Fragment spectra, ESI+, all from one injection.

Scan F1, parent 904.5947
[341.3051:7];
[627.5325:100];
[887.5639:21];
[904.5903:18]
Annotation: Ion C47H87NO13P+, likely [M+NH4]+ of C47H83O13P; structure open. RT 5.9 min.
Peak formulas, by exact mass: 904.5903: C47H87NO13P+ precursor | 887.5639: C47H84O13P+ | 341.3051: C21H41O3+

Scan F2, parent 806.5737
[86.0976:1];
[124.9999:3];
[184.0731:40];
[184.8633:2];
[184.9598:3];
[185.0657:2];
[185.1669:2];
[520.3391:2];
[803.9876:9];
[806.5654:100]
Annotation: Lipid: PC 38:6 (C46H80NO8P, [M+H]+). Only the total of carbons and double bonds is known. RT 5.9 min.
Peak formulas, by exact mass: 806.5654: C46H81NO8P+ precursor | 520.3391: C26H51NO7P+ | 184.0731: C5H15NO4P+ | 124.9999: C2H6O4P+

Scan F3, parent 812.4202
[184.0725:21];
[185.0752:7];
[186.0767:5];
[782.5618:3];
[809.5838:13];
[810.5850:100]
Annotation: No annotation. RT 6.2 min.

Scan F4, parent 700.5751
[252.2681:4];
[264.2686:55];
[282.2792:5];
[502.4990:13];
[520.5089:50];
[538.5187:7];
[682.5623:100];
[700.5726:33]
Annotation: [M+H]+ of HexCer 18:1;O2/16:0, C40H77NO8 (rule-based lipid annotation). RT 6.2 min.
Peak formulas, by exact mass: 700.5726: C40H78NO8+ precursor | 682.5623: C40H76NO7+ | 538.5187: C34H68NO3+ | 520.5089: C34H66NO2+ | 502.4990: C34H64NO+ | 282.2792: C18H36NO+ | 264.2686: C18H34N+

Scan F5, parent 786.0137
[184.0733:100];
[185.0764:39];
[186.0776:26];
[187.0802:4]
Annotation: Not annotated. RT 6.3 min.

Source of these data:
Species: Mus musculus
Study design: Mouse dams were fed control, Mediterranean or Western high-fat diets, with or without bisphenol A, before and during pregnancy and lactation. Offspring were weaned onto control diet and their plasma was profiled by untargeted LC-MS at 10 months. The study asks whether prenatal diet affects metabolic programming.
Treatment: maternal Mediterranean high-fat diet, no BPA
Material: plasma
Time: 10 months
Dataset: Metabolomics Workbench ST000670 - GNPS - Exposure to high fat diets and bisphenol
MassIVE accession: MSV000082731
